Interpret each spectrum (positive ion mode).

add_spectrum(id="S1", parent_mz=346.1654, charge="1+", ions=[(97.0650, 24, "C6H9O+"), (101.0599, 10, "C5H9O2+"), (125.0599, 26, "C7H9O2+"), (130.0653, 29, "C9H8N+"), (142.0653, 19, "C10H8N+"), (144.0809, 23, "C10H10N+"), (174.0916, 48, "C11H12NO+"), (202.0865, 80, "C12H12NO2+"), (210.0916, 83, "C14H12NO+"), (226.1228, 6, "C15H16NO+"), (254.1178, 83, "C16H16NO2+"), (286.1438, 100, "C17H20NO3+"), (314.1387, 11, "C18H20NO4+"), (346.1660, 9, "C19H24NO5+ (precursor)")])
Ion C19H24NO5+, likely [M+H]+ of C19H23NO5; structure open. (p = 0.91). RT = 7.4 min

add_spectrum(id="S2", parent_mz=398.2905, charge="1+", ions=[(81.0701, 6, "C6H9+"), (85.0286, 100, "C4H5O2+"), (93.0700, 9, "C7H9+"), (95.0856, 8, "C7H11+"), (99.0442, 58, "C5H7O2+"), (107.0857, 6, "C8H11+"), (109.1013, 5, "C8H13+"), (121.1013, 10, "C9H13+"), (135.1169, 7, "C10H15+"), (155.1068, 4), (177.1640, 8, "C13H21+"), (219.1747, 4, "C15H23O+"), (321.2053, 5, "C19H29O4+"), (398.2912, 85, "C22H40NO5+ (precursor)")])
acylcarnitine; CAR 15:2;O; C22H39NO5; [M+H]+. RT = 7.3 min

add_spectrum(id="S3", parent_mz=407.2070, charge="1+", ions=[(93.0701, 28, "C7H9+"), (107.0857, 41, "C8H11+"), (121.1014, 44, "C9H13+"), (131.0858, 25, "C10H11+"), (133.1014, 42, "C10H13+"), (251.1434, 40), (269.1537, 82, "C18H21O2+"), (279.1381, 31, "C19H19O2+"), (297.1483, 100, "C19H21O3+"), (311.1640, 49, "C20H23O3+"), (315.1589, 98, "C19H23O4+"), (339.1597, 53, "C21H23O4+"), (357.1707, 62, "C21H25O5+"), (375.1810, 45, "C21H27O6+")])
Ion C22H31O7+, likely [M+H]+ of C22H30O7; structure open. (p = 0.96). RT = 7.6 min

add_spectrum(id="S4", parent_mz=375.1800, charge="1+", ions=[(93.0700, 26, "C7H9+"), (107.0856, 38, "C8H11+"), (121.1013, 44, "C9H13+"), (131.0857, 24, "C10H11+"), (133.1013, 42, "C10H13+"), (251.1434, 39, "C18H19O+"), (269.1536, 75, "C18H21O2+"), (279.1380, 34, "C19H19O2+"), (297.1484, 100, "C19H21O3+"), (311.1639, 45, "C20H23O3+"), (315.1588, 84, "C19H23O4+"), (339.1596, 50, "C21H23O4+"), (357.1700, 48, "C21H25O5+"), (375.1805, 66, "C21H27O6+ (precursor)")])
Composition C21H27O6+; not identified further. (p = 1.00). RT = 7.9 min

add_spectrum(id="S5", parent_mz=343.2386, charge="1+", ions=[(93.0700, 18, "C7H9+"), (105.0701, 13, "C8H9+"), (119.0857, 16, "C9H11+"), (144.0810, 20, "C10H10N+"), (145.1013, 12, "C11H13+"), (211.1310, 17), (223.1320, 13), (233.1173, 12), (236.1436, 15), (279.1857, 61, "C19H23N2+"), (280.1693, 19, "C19H22NO+"), (294.1851, 100, "C20H24NO+"), (311.2116, 38, "C20H27N2O+"), (326.2115, 60, "C21H28NO2+")])
Ion C21H31N2O2+, likely [M+H]+ of C21H30N2O2; structure open. (p = 0.95). RT = 7.7 min

add_spectrum(id="S6", parent_mz=329.2225, charge="1+", ions=[(95.0857, 3), (130.0652, 4), (144.0810, 31, "C10H10N+"), (156.0811, 3), (169.0876, 3), (170.0966, 5, "C12H12N+"), (177.0911, 5, "C11H13O2+"), (191.1069, 4), (205.0862, 4), (219.1018, 6), (280.1702, 5, "C19H22NO+"), (300.1959, 39, "C19H26NO2+"), (312.1958, 100, "C20H26NO2+"), (329.2225, 14, "C20H29N2O2+ (precursor)")])
Ion C20H29N2O2+, likely [M+H]+ of C20H28N2O2; structure open. (p = 0.85). RT = 7.2 min.
Possible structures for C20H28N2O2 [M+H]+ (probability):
COC(=O)CCCCCCCC1NCCc2c1[nH]c1ccccc21 (in silico) 0.13
not listed 0.87

add_spectrum(id="S7", parent_mz=159.0443, charge="1+", ions=[(103.0543, 58, "C8H7+"), (131.0493, 100, "C9H7O+"), (131.0856, 5), (159.0443, 55, "C10H7O2+ (precursor)")])
Composition C10H7O2+; not identified further. (p = 1.00). RT = 7.3 min

add_spectrum(id="S8", parent_mz=251.1644, charge="1+", ions=[(79.0545, 11, "C6H7+"), (93.0700, 9, "C7H9+"), (95.0493, 5, "C6H7O+"), (107.0493, 7, "C7H7O+"), (121.0650, 13, "C8H9O+"), (131.0857, 8), (145.1014, 7, "C11H13+"), (177.1277, 6, "C12H17O+"), (191.1073, 9), (191.1432, 100, "C13H19O+"), (219.0658, 8), (219.1017, 6), (219.1381, 9, "C14H19O2+"), (251.1642, 33, "C15H23O3+ (precursor)")])
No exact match. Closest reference: Canangalia H, COC(=O)C=C(C)CCC1C(C)(O)CCC(O)C1(C)C ([M+H-2H2O]+ 249.1849), shifted by +1.9793 (+O -CH2). Ion formula C15H23O3+. The formula is firmer than the structure. RT = 7.7 min

add_spectrum(id="S9", parent_mz=466.2291, charge="1+", ions=[(87.0442, 42, "C4H7O2+"), (101.0599, 13, "C5H9O2+"), (111.0442, 40, "C6H7O2+"), (129.0547, 21, "C6H9O3+"), (155.0704, 78, "C8H11O3+"), (169.0864, 14, "C9H13O3+"), (173.0812, 24, "C8H13O4+"), (187.0967, 40, "C9H15O4+"), (191.0917, 14, "C8H15O5+"), (245.1385, 100, "C12H21O5+"), (259.1173, 24, "C12H19O6+"), (373.1862, 14, "C18H29O8+"), (431.2285, 41), (448.2852, 27)])
Ion C20H36NO11+, likely [M+NH4]+ of C20H32O11; structure open. (p = 0.98). RT = 7.2 min.
Possible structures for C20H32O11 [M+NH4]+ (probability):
CC(O)CC(=O)OC(C)CC(=O)OC(C)CC(=O)OC(C)CC(=O)OC(C)CC(=O)O 0.34
not listed 0.66

add_spectrum(id="S10", parent_mz=315.2069, charge="1+", ions=[(81.0701, 6, "C6H9+"), (93.0701, 5, "C7H9+"), (95.0856, 7, "C7H11+"), (99.0443, 8, "C5H7O2+"), (105.0701, 5, "C8H9+"), (107.0857, 5, "C8H11+"), (119.0857, 5, "C9H11+"), (145.1014, 5, "C11H13+"), (177.0913, 5, "C11H13O2+"), (205.0870, 5), (251.0915, 8), (266.1539, 6, "C18H20NO+"), (298.1801, 100, "C19H24NO2+"), (315.2036, 16, "C19H27N2O2+ (precursor)")])
Best formula C19H26N2O2 as [M+H]+; not identified further. RT = 7.5 min

add_spectrum(id="S11", parent_mz=486.2336, charge="1+", ions=[(102.0550, 100), (299.0912, 10), (313.1436, 10), (317.1385, 9), (331.1540, 9), (341.1386, 11, "C20H21O5+"), (345.1331, 8), (359.1129, 9), (359.1501, 13, "C20H23O6+"), (373.1650, 8, "C21H25O6+"), (377.1634, 9), (391.1794, 10), (419.1741, 13), (437.1870, 16)])
Composition C23H36NO10+; not identified further. (p = 1.00). RT = 7.6 min

add_spectrum(id="S12", parent_mz=409.2225, charge="1+", ions=[(93.0700, 8, "C7H9+"), (107.0856, 14, "C8H11+"), (121.1013, 13, "C9H13+"), (239.1434, 7), (253.1590, 10), (281.1534, 12, "C19H21O2+"), (297.1486, 10, "C19H21O3+"), (299.1641, 100, "C19H23O3+"), (313.1789, 11), (317.1745, 15, "C19H25O4+"), (323.1642, 7, "C21H23O3+"), (341.1752, 28, "C21H25O4+"), (359.1862, 17, "C21H27O5+"), (377.1974, 13, "C21H29O6+")])
Ion C22H33O7+, likely [M+H]+ of C22H32O7; structure open. (p = 0.98). RT = 7.8 min

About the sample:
Source given for the study: environmental samples
MS platform: Q Exactive
This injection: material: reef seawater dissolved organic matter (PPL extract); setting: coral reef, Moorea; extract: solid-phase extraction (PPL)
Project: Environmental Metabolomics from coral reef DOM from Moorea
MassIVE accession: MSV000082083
